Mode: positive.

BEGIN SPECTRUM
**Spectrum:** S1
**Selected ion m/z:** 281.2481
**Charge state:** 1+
peak 69.0699 I=33 C5H9+
peak 81.0700 I=79 C6H9+
peak 83.0857 I=20 C6H11+
peak 93.0702 I=23 C7H9+
peak 95.0858 I=100 C7H11+
peak 99.0807 I=26 C6H11O+
peak 107.0858 I=33 C8H11+
peak 109.1014 I=74 C8H13+
peak 121.1013 I=48 C9H13+
peak 123.1169 I=34 C9H15+
peak 133.1012 I=19 C10H13+
peak 135.1167 I=32 C10H15+
peak 137.1324 I=30 C10H17+
peak 139.1116 I=31 C9H15O+
peak 149.1325 I=39 C11H17+
peak 163.1481 I=26 C12H19+
peak 165.1637 I=20 C12H21+
peak 175.1480 I=18
peak 189.1636 I=39
peak 245.2264 I=36 C18H29+ (2 H2O lost)
peak 263.2371 I=29 C18H31O+ (H2O lost)
peak 281.2475 I=76 C18H33O2+ precursor
END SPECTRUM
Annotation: The ion is C18H33O2+. Confidence 1.00. Retention 4.6 min.

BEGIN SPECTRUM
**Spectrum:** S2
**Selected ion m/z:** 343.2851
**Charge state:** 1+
peak 69.0699 I=44
peak 81.0700 I=100 C6H9+
peak 85.0649 I=51 C5H9O+
peak 93.0701 I=45 C7H9+
peak 95.0858 I=71 C7H11+
peak 97.0651 I=29 C6H9O+
peak 99.0807 I=41 C6H11O+
peak 105.0702 I=32 C8H9+
peak 107.0858 I=49 C8H11+
peak 109.1014 I=72 C8H13+
peak 111.0807 I=23 C7H11O+
peak 119.0856 I=27 C9H11+
peak 121.1013 I=62 C9H13+
peak 123.1169 I=46 C9H15+
peak 133.1011 I=23 C10H13+
peak 135.1168 I=40 C10H15+
peak 147.1169 I=37 C11H15+
peak 149.1326 I=26 C11H17+
peak 153.1275 I=27
peak 161.1325 I=29 C12H17+
peak 225.1851 I=26 C14H25O2+
peak 307.2637 I=26 C20H35O2+ (2 H2O lost)
END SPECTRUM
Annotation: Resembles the [M+H]+ spectrum of FA 20:2 (m/z 309.2788); the precursor differs by +H2O2. Likely C20H38O4, observed as [M+H]+. The scaffold is a hypothesis. Retention 4.9 min.

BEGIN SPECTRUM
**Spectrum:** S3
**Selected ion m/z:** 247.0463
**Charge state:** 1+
peak 169.0316 I=4
peak 184.0551 I=11 C9H12O2S+•
peak 215.0193 I=12 C9H11O2S2+ (CH4O lost)
peak 216.9989 I=5 C8H9O3S2+ (C2H6 lost)
peak 230.0431 I=100 C10H14O2S2+•
peak 232.0223 I=44 C9H12O3S2+•
peak 247.0458 I=92 C10H15O3S2+ precursor
END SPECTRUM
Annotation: Likely formula C10H14O3S2 ([M+H]+, ion C10H15O3S2+). Confidence 0.94. Retention 4.9 min.

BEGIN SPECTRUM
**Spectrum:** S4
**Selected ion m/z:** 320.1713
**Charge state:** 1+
peak 59.0493 I=8 C3H7O+
peak 95.0858 I=19 C7H11+
peak 97.0651 I=100 C6H9O+
peak 99.0443 I=16 C5H7O2+
peak 99.0807 I=24 C6H11O+
peak 101.0600 I=19 C5H9O2+
peak 109.0651 I=10 C7H9O+
peak 109.1014 I=9 C8H13+
peak 111.0443 I=19 C6H7O2+
peak 113.0599 I=39 C6H9O2+
peak 115.0755 I=29 C6H11O2+
peak 121.1013 I=8 C9H13+
peak 123.0805 I=23 C8H11O+
peak 125.0598 I=38 C7H9O2+
peak 127.0753 I=19 C7H11O2+
peak 137.0959 I=16 C9H13O+
peak 143.0704 I=20 C7H11O3+
peak 155.1067 I=13 C9H15O2+
peak 165.0910 I=13 C10H13O2+
peak 183.1015 I=19 C10H15O3+
peak 185.0808 I=10 C9H13O4+
peak 243.1228 I=16 C12H19O5+ (C2H7NO2 lost)
END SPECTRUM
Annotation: Likely formula C14H22O7 ([M+NH4]+, ion C14H26NO7+). Confidence 0.89. Retention 4.6 min.

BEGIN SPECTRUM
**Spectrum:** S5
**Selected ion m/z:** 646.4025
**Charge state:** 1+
peak 55.0181 I=4
peak 59.0493 I=3
peak 73.0284 I=10 C3H5O2+
peak 81.0701 I=8 C6H9+
peak 87.0443 I=16 C4H7O2+
peak 89.0599 I=100 C4H9O2+
peak 99.0443 I=63 C5H7O2+
peak 99.0807 I=17 C6H11O+
peak 117.0548 I=7 C5H9O3+
peak 131.0703 I=5 C6H11O3+
peak 133.0859 I=61 C6H13O3+
peak 143.1067 I=4
peak 161.0807 I=3
peak 177.1120 I=18 C8H17O4+
peak 215.1282 I=14 C11H19O4+
peak 259.1547 I=4
peak 303.1798 I=6 C15H27O6+
peak 347.2060 I=8 C17H31O7+
peak 391.2321 I=8
peak 435.2578 I=5
peak 629.3745 I=11 C29H57O14+ (NH3 lost)
END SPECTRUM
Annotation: Likely formula C29H56O14 ([M+NH4]+, ion C29H60NO14+). Class: Carboxylic acids and derivatives. Confidence 0.96. Retention 4.8 min.
Possible structures for C29H56O14 [M+NH4]+ (probability): C#CCOCCOCCOCCOCCOCCOCCOCCOCCOCCOCCOCCOCCOCCO: 0.21; none of these: 0.79

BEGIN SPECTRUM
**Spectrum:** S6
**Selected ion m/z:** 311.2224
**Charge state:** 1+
peak 71.0491 I=34 C4H7O+
peak 81.0700 I=37 C6H9+
peak 85.0649 I=62 C5H9O+
peak 93.0701 I=50 C7H9+
peak 95.0858 I=47 C7H11+
peak 97.0650 I=42 C6H9O+
peak 99.0443 I=44 C5H7O2+
peak 107.0858 I=59 C8H11+
peak 109.0650 I=45 C7H9O+
peak 109.1013 I=41 C8H13+
peak 111.0806 I=40 C7H11O+
peak 121.1012 I=65 C9H13+
peak 123.0805 I=100 C8H11O+
peak 125.0961 I=72 C8H13O+
peak 127.1117 I=35 C8H15O+
peak 133.1010 I=34 C10H13+
peak 137.0960 I=36 C9H13O+
peak 149.0962 I=32 C10H13O+
peak 189.1272 I=40
peak 275.2008 I=76 C18H27O2+ (2 H2O lost)
peak 293.2111 I=58 C18H29O3+ (H2O lost)
peak 294.2063 I=51
END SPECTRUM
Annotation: The ion is C18H31O4+. Confidence 0.99. Retention 4.5 min.

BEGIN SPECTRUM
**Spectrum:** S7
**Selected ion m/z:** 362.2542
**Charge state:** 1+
peak 69.0699 I=21 C5H9+
peak 74.0965 I=100
peak 81.0700 I=47 C6H9+
peak 93.0701 I=31 C7H9+
peak 95.0494 I=21 C6H7O+
peak 95.0858 I=39 C7H11+
peak 97.0651 I=71 C6H9O+
peak 99.0443 I=34 C5H7O2+
peak 101.0600 I=29 C5H9O2+
peak 107.0858 I=21 C8H11+
peak 109.0650 I=33 C7H9O+
peak 111.0442 I=29 C6H7O2+
peak 113.0599 I=35 C6H9O2+
peak 121.1012 I=22 C9H13+
peak 123.0805 I=56 C8H11O+
peak 125.0597 I=48 C7H9O2+
peak 141.0908 I=30 C8H13O2+
peak 151.0753 I=29 C9H11O2+
peak 169.0859 I=39 C9H13O3+
peak 273.1848 I=28 C18H25O2+ (H11NO4 lost)
peak 291.1953 I=87 C18H27O3+ (H9NO3 lost)
peak 309.2065 I=44 C18H29O4+ (2 H2O + NH3 lost)
END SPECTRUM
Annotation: The ion is C18H36NO6+. Confidence 1.00. Retention 4.5 min.

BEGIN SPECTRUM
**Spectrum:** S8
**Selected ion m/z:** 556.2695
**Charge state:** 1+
peak 70.0652 I=26 C4H8N+
peak 88.0395 I=51 C3H6NO2+
peak 89.0599 I=3
peak 116.0708 I=7 C5H10NO2+
peak 128.1436 I=4 C8H18N+
peak 130.1590 I=8 C8H20N+
peak 136.0756 I=51 C8H10NO+
peak 158.1538 I=4
peak 180.0688 I=100 C6H14NO3S+
peak 186.1487 I=4
peak 321.2177 I=4 C18H29N2O3+
peak 331.2022 I=4
peak 349.2121 I=6 C19H29N2O4+
peak 474.2604 I=3
peak 492.2682 I=3
peak 538.2574 I=6 C26H40N3O7S+ (H2O lost)
END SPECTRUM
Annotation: Likely formula C26H41N3O8S ([M+H]+, ion C26H42N3O8S+). Confidence 0.99. Retention 4.8 min.
Possible structures for C26H41N3O8S [M+H]+ (probability): CCCCCCCC(NC=O)C(O)C(=O)NC(Cc1ccc(O)cc1)C(=O)N(C)C(CC[S+](C)[O-])C(=O)O (in silico): 0.14; none of these: 0.86

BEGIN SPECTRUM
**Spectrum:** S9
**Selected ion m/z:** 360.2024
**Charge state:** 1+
peak 74.0965 I=100
peak 85.0285 I=48 C4H5O2+
peak 95.0858 I=28 C7H11+
peak 97.0651 I=77 C6H9O+
peak 99.0443 I=79 C5H7O2+
peak 101.0600 I=41 C5H9O2+
peak 109.0650 I=36 C7H9O+
peak 111.0442 I=25 C6H7O2+
peak 111.0806 I=27 C7H11O+
peak 113.0599 I=35 C6H9O2+
peak 115.0756 I=29 C6H11O2+
peak 123.0806 I=77 C8H11O+
peak 125.0597 I=28 C7H9O2+
peak 137.0960 I=28 C9H13O+
peak 139.0752 I=36 C8H11O2+
peak 165.0909 I=40 C10H13O2+
peak 169.0858 I=39 C9H13O3+
peak 179.1065 I=26 C11H15O2+
peak 307.1908 I=24
peak 325.1649 I=27 C17H25O6+ (H2O + NH3 lost)
peak 343.1751 I=53 C17H27O7+ (NH3 lost)
peak 360.2017 I=40 C17H30NO7+ precursor
END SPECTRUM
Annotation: The ion is C17H30NO7+. Confidence 0.97. Retention 4.7 min.

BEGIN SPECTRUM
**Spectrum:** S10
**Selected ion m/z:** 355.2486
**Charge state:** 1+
peak 71.0492 I=23 C4H7O+
peak 74.0965 I=28
peak 81.0700 I=40 C6H9+
peak 83.0492 I=19 C5H7O+
peak 93.0701 I=26 C7H9+
peak 95.0494 I=38 C6H7O+
peak 95.0858 I=43 C7H11+
peak 97.0651 I=26 C6H9O+
peak 107.0859 I=27 C8H11+
peak 109.0651 I=21 C7H9O+
peak 109.1014 I=25 C8H13+
peak 119.0857 I=21 C9H11+
peak 121.1013 I=34 C9H13+
peak 123.0805 I=34 C8H11O+
peak 125.0961 I=20 C8H13O+
peak 135.1168 I=18 C10H15+
peak 137.0960 I=25 C9H13O+
peak 165.0910 I=22 C10H13O2+
peak 187.1482 I=17 C14H19+
peak 319.2263 I=30 C20H31O3+ (2 H2O lost)
peak 337.2374 I=28 C20H33O4+ (H2O lost)
peak 355.2464 I=100 C20H35O5+ precursor
END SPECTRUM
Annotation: The ion is C20H35O5+. Confidence 1.00. Retention 4.6 min.

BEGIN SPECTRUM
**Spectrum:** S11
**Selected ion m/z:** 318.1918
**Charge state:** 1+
peak 59.0494 I=11 C3H7O+
peak 95.0858 I=16 C7H11+
peak 97.0651 I=100 C6H9O+
peak 99.0443 I=55 C5H7O2+
peak 101.0601 I=69 C5H9O2+
peak 109.0651 I=7 C7H9O+
peak 109.1014 I=9 C8H13+
peak 111.0807 I=15 C7H11O+
peak 113.0599 I=27 C6H9O2+
peak 113.0962 I=10 C7H13O+
peak 115.0756 I=56 C6H11O2+
peak 123.0805 I=21 C8H11O+
peak 125.0598 I=8 C7H9O2+
peak 137.0960 I=17 C9H13O+
peak 155.1067 I=11 C9H15O2+
peak 157.0860 I=19 C8H13O3+
peak 165.0909 I=8 C10H13O2+
peak 183.1016 I=8 C10H15O3+
peak 195.1377 I=10 C12H19O2+
peak 223.1330 I=12 C13H19O3+ (C2H9NO3 lost)
peak 241.1435 I=7 C13H21O4+ (C2H7NO2 lost)
peak 301.1646 I=12 C15H25O6+ (NH3 lost)
END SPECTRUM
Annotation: The ion is C15H28NO6+. Confidence 0.98. Retention 4.8 min.

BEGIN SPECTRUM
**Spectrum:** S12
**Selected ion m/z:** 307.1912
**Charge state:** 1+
peak 81.0700 I=23 C6H9+
peak 85.0649 I=51 C5H9O+
peak 95.0858 I=23 C7H11+
peak 101.0601 I=20 C5H9O2+
peak 121.1013 I=20 C9H13+
peak 157.1012 I=24 C12H13+
peak 159.1169 I=26 C12H15+
peak 161.0961 I=38 C11H13O+
peak 171.1168 I=21 C13H15+
peak 175.1117 I=44 C12H15O+
peak 183.1167 I=30
peak 185.0960 I=30
peak 189.1271 I=20 C13H17O+
peak 201.1272 I=61 C14H17O+
peak 213.1273 I=20 C15H17O+ (C3H10O3 lost)
peak 217.1587 I=35 C15H21O+ (C3H6O3 lost)
peak 241.1588 I=47 C17H21O+ (CH6O3 lost)
peak 259.1693 I=100 C17H23O2+ (CH4O2 lost)
peak 271.1692 I=44 C18H23O2+ (2 H2O lost)
peak 277.1798 I=46 C17H25O3+ (CH2O lost)
peak 289.1795 I=30 C18H25O3+ (H2O lost)
peak 307.1906 I=32 C18H27O4+ precursor
END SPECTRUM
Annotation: The ion is C18H27O4+. Confidence 1.00. Retention 4.7 min.

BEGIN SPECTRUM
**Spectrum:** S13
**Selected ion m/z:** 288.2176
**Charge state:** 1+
peak 71.0491 I=15 C4H7O+
peak 83.0492 I=17 C5H7O+
peak 85.0649 I=19 C5H9O+
peak 93.0701 I=26 C7H9+
peak 97.0651 I=26 C6H9O+
peak 99.0443 I=35 C5H7O2+
peak 101.0602 I=18 C5H9O2+
peak 107.0859 I=21 C8H11+
peak 109.0651 I=17 C7H9O+
peak 111.0807 I=79 C7H11O+
peak 113.0599 I=28 C6H9O2+
peak 123.0805 I=22 C8H11O+
peak 125.0962 I=51 C8H13O+
peak 133.1011 I=22 C10H13+
peak 169.0858 I=17
peak 177.1272 I=18 C12H17O+
peak 195.1379 I=24 C12H19O2+ (C3H11NO2 lost)
peak 211.0964 I=13
peak 217.1588 I=13 C15H21O+ (H9NO3 lost)
peak 235.1695 I=31 C15H23O2+ (2 H2O + NH3 lost)
peak 253.1800 I=100 C15H25O3+ (H2O + NH3 lost)
peak 271.1544 I=17
END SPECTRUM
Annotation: Likely formula C15H26O4 ([M+NH4]+, ion C15H30NO4+). Confidence 0.98. Retention 4.9 min.

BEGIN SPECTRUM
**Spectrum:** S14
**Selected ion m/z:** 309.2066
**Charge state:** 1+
peak 59.0493 I=31
peak 81.0700 I=18 C6H9+
peak 93.0702 I=18 C7H9+
peak 95.0857 I=28 C7H11+
peak 97.0650 I=13 C6H9O+
peak 99.0443 I=14
peak 99.0808 I=18 C6H11O+
peak 107.0857 I=18 C8H11+
peak 109.0650 I=15 C7H9O+
peak 109.1015 I=14 C8H13+
peak 119.0858 I=17 C9H11+
peak 121.1014 I=19 C9H13+
peak 123.0805 I=31 C8H11O+
peak 125.0961 I=18 C8H13O+
peak 131.0854 I=16 C10H11+
peak 133.1012 I=14 C10H13+
peak 145.1013 I=14 C11H13+
peak 149.0961 I=14 C10H13O+
peak 175.1116 I=15 C12H15O+
peak 273.1848 I=37 C18H25O2+ (2 H2O lost)
peak 291.1952 I=95 C18H27O3+ (H2O lost)
peak 309.2053 I=100 C18H29O4+ precursor
END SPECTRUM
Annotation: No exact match. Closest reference: FA 18:2;O3 ([M+H-2H2O]+ 293.2111), shifted by +15.9949 (+O). Ion formula C18H29O4+. The scaffold is a hypothesis. Retention 4.8 min.

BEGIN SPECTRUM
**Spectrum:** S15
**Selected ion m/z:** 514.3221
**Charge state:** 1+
peak 73.0284 I=8 C3H5O2+
peak 74.0964 I=11
peak 81.0699 I=10 C6H9+
peak 87.0442 I=12 C4H7O2+
peak 89.0599 I=81 C4H9O2+
peak 99.0443 I=41 C5H7O2+
peak 99.0807 I=21 C6H11O+
peak 117.0548 I=6 C5H9O3+
peak 125.0962 I=7 C8H13O+
peak 130.1590 I=25
peak 133.0859 I=56 C6H13O3+
peak 143.1068 I=6 C8H15O2+
peak 177.1121 I=16 C8H17O4+
peak 215.1280 I=100 C11H19O4+
peak 231.1590 I=5 C12H23O4+
peak 259.1541 I=20 C13H23O5+
peak 275.1851 I=4
peak 303.1804 I=25
peak 347.2069 I=16
peak 391.2327 I=6
peak 479.2862 I=11 C23H43O10+ (H2O + NH3 lost)
peak 497.2955 I=21 C23H45O11+ (NH3 lost)
END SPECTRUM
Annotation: The ion is C23H48NO11+. Confidence 0.99. Retention 4.7 min.

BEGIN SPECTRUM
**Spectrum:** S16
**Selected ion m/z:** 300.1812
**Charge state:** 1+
peak 107.0860 I=15 C8H11+
peak 109.0650 I=37 C7H9O+
peak 111.0443 I=17 C6H7O2+
peak 113.0599 I=47 C6H9O2+
peak 133.1011 I=23 C10H13+
peak 140.0373 I=20
peak 149.1325 I=17 C11H17+
peak 159.1167 I=19 C12H15+
peak 161.0962 I=15 C11H13O+
peak 177.1272 I=85 C12H17O+
peak 179.1064 I=13 C11H15O2+
peak 187.1113 I=27 C13H15O+
peak 195.1377 I=50 C12H19O2+
peak 201.1269 I=17 C14H17O+ (CH9NO4 lost)
peak 205.1222 I=55 C13H17O2+ (C2H9NO3 lost)
peak 219.1380 I=45 C14H19O2+ (CH7NO3 lost)
peak 223.1328 I=48 C13H19O3+ (C2H7NO2 lost)
peak 225.1122 I=14 C12H17O4+ (C3H9NO lost)
peak 237.1485 I=100 C14H21O3+ (CH5NO2 lost)
peak 247.1329 I=38 C15H19O3+ (2 H2O + NH3 lost)
peak 265.1434 I=89 C15H21O4+ (H2O + NH3 lost)
peak 283.1533 I=92 C15H23O5+ (NH3 lost)
END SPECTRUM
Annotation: The ion is C15H26NO5+. Confidence 1.00. Retention 4.8 min.

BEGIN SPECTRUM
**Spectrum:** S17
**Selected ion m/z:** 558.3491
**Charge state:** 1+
peak 55.0181 I=5 C3H3O+
peak 73.0285 I=12 C3H5O2+
peak 74.0965 I=13
peak 81.0699 I=8 C6H9+
peak 87.0442 I=15 C4H7O2+
peak 89.0598 I=100 C4H9O2+
peak 99.0443 I=98 C5H7O2+
peak 99.0807 I=32 C6H11O+
peak 117.0547 I=9 C5H9O3+
peak 125.0962 I=6 C8H13O+
peak 130.1590 I=55
peak 133.0858 I=73 C6H13O3+
peak 143.1068 I=8 C8H15O2+
peak 161.0809 I=5 C7H13O4+
peak 177.1120 I=18 C8H17O4+
peak 195.1227 I=5 C8H19O5+
peak 215.1277 I=33 C11H19O4+
peak 259.1544 I=11 C13H23O5+
peak 303.1802 I=19 C15H27O6+
peak 347.2062 I=8
peak 391.2341 I=7
peak 541.3209 I=26 C25H49O12+ (NH3 lost)
END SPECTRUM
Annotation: The ion is C25H52NO12+. Confidence 0.99. Retention 4.8 min.

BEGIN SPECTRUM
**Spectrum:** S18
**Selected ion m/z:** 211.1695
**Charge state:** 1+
peak 69.0699 I=6 C5H9+
peak 71.0492 I=22 C4H7O+
peak 81.0700 I=5 C6H9+
peak 95.0858 I=16 C7H11+
peak 99.0443 I=100 C5H7O2+
peak 107.0858 I=11 C8H11+
peak 109.1014 I=9 C8H13+
peak 113.0963 I=14 C7H13O+ (C6H10O lost)
peak 115.0756 I=7 C6H11O2+ (C7H12 lost)
peak 119.0856 I=7
peak 121.1013 I=5 C9H13+ (C4H10O2 lost)
peak 123.1169 I=7 C9H15+ (C4H8O2 lost)
peak 125.0961 I=5 C8H13O+ (C5H10O lost)
peak 133.1011 I=8 C10H13+ (C3H10O2 lost)
peak 135.1167 I=38 C10H15+ (C3H8O2 lost)
peak 141.1272 I=6 C9H17O+ (C4H6O lost)
peak 151.1118 I=8 C10H15O+ (C3H8O lost)
peak 151.1481 I=8 C11H19+ (C2H4O2 lost)
peak 175.1480 I=13 C13H19+ (2 H2O lost)
peak 193.1220 I=5
peak 193.1586 I=9 C13H21O+ (H2O lost)
peak 211.1689 I=50 C13H23O2+ precursor
END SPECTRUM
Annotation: The ion is C13H23O2+. Confidence 0.99. Retention 4.9 min.

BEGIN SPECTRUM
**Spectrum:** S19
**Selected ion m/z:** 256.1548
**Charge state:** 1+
peak 109.0650 I=7 C7H9O+
peak 111.0443 I=100 C6H7O2+
peak 111.0806 I=45 C7H11O+
peak 113.0599 I=3
peak 121.1013 I=11 C9H13+
peak 123.0805 I=3
peak 125.0962 I=4
peak 126.0995 I=4
peak 193.1221 I=31 C12H17O2+ (CH5NO2 lost)
peak 221.1173 I=13 C13H17O3+ (H2O + NH3 lost)
peak 239.1278 I=49 C13H19O4+ (NH3 lost)
peak 256.1544 I=6 C13H22NO4+ precursor
END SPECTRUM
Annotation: The ion is C13H22NO4+. Confidence 1.00. Retention 4.7 min.

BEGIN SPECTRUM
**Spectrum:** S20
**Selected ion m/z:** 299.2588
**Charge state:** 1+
peak 81.0700 I=73 C6H9+
peak 93.0702 I=32 C7H9+
peak 95.0858 I=100 C7H11+
peak 97.0651 I=29 C6H9O+
peak 99.0808 I=36 C6H11O+
peak 107.0494 I=86 C7H7O+
peak 107.0858 I=44 C8H11+
peak 109.1014 I=69 C8H13+
peak 111.0807 I=45 C7H11O+
peak 121.1013 I=55 C9H13+
peak 123.1169 I=41 C9H15+
peak 135.1166 I=32 C10H15+
peak 137.1326 I=31 C10H17+
peak 139.1116 I=36 C9H15O+
peak 149.1326 I=47 C11H17+
peak 163.1481 I=35 C12H19+
peak 189.1636 I=46
peak 221.1537 I=66
peak 245.2266 I=66 C18H29+ (3 H2O lost)
peak 263.1641 I=45
peak 263.2368 I=56 C18H31O+ (2 H2O lost)
peak 281.2470 I=44 C18H33O2+ (H2O lost)
END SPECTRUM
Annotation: The ion is C18H35O3+. Confidence 0.98. Retention 4.6 min.

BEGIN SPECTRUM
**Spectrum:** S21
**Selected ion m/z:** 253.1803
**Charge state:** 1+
peak 85.0649 I=29 C5H9O+
peak 93.0702 I=12 C7H9+
peak 95.0858 I=9 C7H11+
peak 97.0651 I=10 C6H9O+
peak 99.0443 I=21 C5H7O2+
peak 99.0807 I=12 C6H11O+
peak 107.0858 I=13 C8H11+
peak 109.1015 I=10 C8H13+
peak 111.0807 I=100 C7H11O+
peak 113.0600 I=12 C6H9O2+
peak 121.1013 I=10 C9H13+
peak 123.0806 I=10 C8H11O+
peak 125.0962 I=78 C8H13O+
peak 149.0962 I=10 C10H13O+
peak 155.1066 I=9 C9H15O2+ (C6H10O lost)
peak 169.1223 I=10 C10H17O2+ (C5H8O lost)
peak 177.1273 I=17 C12H17O+ (C3H8O2 lost)
peak 193.1222 I=18 C12H17O2+ (C3H8O lost)
peak 195.1378 I=18 C12H19O2+ (C3H6O lost)
peak 217.1588 I=11 C15H21O+ (2 H2O lost)
peak 235.1694 I=26 C15H23O2+ (H2O lost)
peak 253.1797 I=24 C15H25O3+ precursor
END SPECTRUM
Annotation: The ion is C15H25O3+. Confidence 1.00. Retention 4.9 min.

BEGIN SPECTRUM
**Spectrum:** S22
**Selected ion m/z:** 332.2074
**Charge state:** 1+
peak 74.0964 I=60
peak 89.0598 I=60 C4H9O2+
peak 95.0857 I=35 C7H11+
peak 97.0650 I=99 C6H9O+
peak 99.0443 I=74 C5H7O2+
peak 99.0806 I=40 C6H11O+
peak 101.0600 I=60 C5H9O2+
peak 109.0650 I=55 C7H9O+
peak 111.0442 I=43 C6H7O2+
peak 111.0805 I=45 C7H11O+
peak 113.0599 I=65 C6H9O2+
peak 115.0755 I=45 C6H11O2+
peak 121.0649 I=96 C8H9O+
peak 123.0805 I=56 C8H11O+
peak 125.0960 I=47 C8H13O+
peak 127.0754 I=44 C7H11O2+
peak 133.0859 I=36 C6H13O3+
peak 165.0908 I=53 C10H13O2+
peak 169.0858 I=100 C9H13O3+
peak 255.1226 I=43 C13H19O5+ (C3H11NO lost)
peak 297.1701 I=51 C16H25O5+ (H2O + NH3 lost)
peak 315.1806 I=66 C16H27O6+ (NH3 lost)
END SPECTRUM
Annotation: The ion is C16H30NO6+. Confidence 0.93. Retention 4.8 min.

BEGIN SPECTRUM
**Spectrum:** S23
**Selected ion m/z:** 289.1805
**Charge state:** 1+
peak 81.0700 I=6 C6H9+
peak 85.0649 I=7 C5H9O+
peak 105.0702 I=7 C8H9+
peak 143.0856 I=7 C11H11+
peak 145.0649 I=8 C10H9O+
peak 145.1013 I=12 C11H13+
peak 157.1011 I=6 C12H13+
peak 159.1169 I=12 C12H15+
peak 171.1167 I=8 C13H15+
peak 175.1116 I=7 C12H15O+
peak 183.1165 I=7 C14H15+
peak 187.1115 I=16 C13H15O+
peak 201.1272 I=8 C14H17O+ (C4H8O2 lost)
peak 205.1222 I=13 C13H17O2+ (C5H8O lost)
peak 229.1592 I=7 C16H21O+ (C2H4O2 lost)
peak 231.1382 I=11 C15H19O2+ (C3H6O lost)
peak 241.1588 I=11 C17H21O+ (CH4O2 lost)
peak 247.1694 I=11 C16H23O2+ (C2H2O lost)
peak 253.1588 I=7 C18H21O+ (2 H2O lost)
peak 259.1693 I=12 C17H23O2+ (CH2O lost)
peak 271.1695 I=28 C18H23O2+ (H2O lost)
peak 289.1799 I=100 C18H25O3+ precursor
END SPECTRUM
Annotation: The ion is C18H25O3+. Confidence 1.00. Retention 4.7 min.

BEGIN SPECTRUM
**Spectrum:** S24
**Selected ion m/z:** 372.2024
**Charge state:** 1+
peak 74.0965 I=55
peak 95.0494 I=100 C6H7O+
peak 95.0858 I=4
peak 97.0651 I=11 C6H9O+
peak 99.0443 I=5 C5H7O2+
peak 100.1123 I=6
peak 109.0650 I=7 C7H9O+
peak 111.0443 I=6 C6H7O2+
peak 113.0599 I=5 C6H9O2+
peak 123.0806 I=8 C8H11O+
peak 130.1591 I=11
peak 137.0960 I=4
peak 139.0752 I=9 C8H11O2+
peak 151.0753 I=5 C9H11O2+
peak 165.0907 I=5 C10H13O2+
peak 167.1068 I=7 C10H15O2+
peak 169.0859 I=10 C9H13O3+
peak 221.1174 I=14 C13H17O3+
peak 291.1601 I=4
peak 319.1550 I=5 C18H23O5+ (2 H2O + NH3 lost)
peak 337.1646 I=12 C18H25O6+ (H2O + NH3 lost)
peak 355.1749 I=12 C18H27O7+ (NH3 lost)
END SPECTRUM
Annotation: The ion is C18H30NO7+. Confidence 0.99. Retention 4.6 min.

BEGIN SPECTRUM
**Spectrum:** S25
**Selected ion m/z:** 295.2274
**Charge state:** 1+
peak 71.0491 I=52 C4H7O+
peak 81.0700 I=59 C6H9+
peak 85.0649 I=40 C5H9O+
peak 93.0701 I=72 C7H9+
peak 95.0858 I=88 C7H11+
peak 107.0858 I=70 C8H11+
peak 109.0650 I=46 C7H9O+
peak 109.1014 I=100 C8H13+
peak 111.0443 I=89 C6H7O2+
peak 119.0856 I=50 C9H11+
peak 121.1012 I=85 C9H13+
peak 123.0806 I=66 C8H11O+
peak 123.1170 I=47 C9H15+
peak 125.0961 I=76 C8H13O+
peak 133.1011 I=66 C10H13+
peak 135.1168 I=47 C10H15+
peak 137.0959 I=48 C9H13O+
peak 173.1324 I=86
peak 191.1428 I=41 C13H19O+
peak 259.2053 I=40 C18H27O+ (2 H2O lost)
peak 277.2165 I=77 C18H29O2+ (H2O lost)
peak 295.2272 I=68 C18H31O3+ precursor
END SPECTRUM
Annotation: The ion is C18H31O3+. Confidence 1.00. Retention 4.8 min.

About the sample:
Study organism: Cyanobacteria
MS platform: Q Exactive
Preparation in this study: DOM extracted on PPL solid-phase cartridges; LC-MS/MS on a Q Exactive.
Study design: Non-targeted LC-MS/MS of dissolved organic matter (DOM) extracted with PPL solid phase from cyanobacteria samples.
Material: dissolved organic matter PPL extract
Extract: PPL solid phase extraction
Study: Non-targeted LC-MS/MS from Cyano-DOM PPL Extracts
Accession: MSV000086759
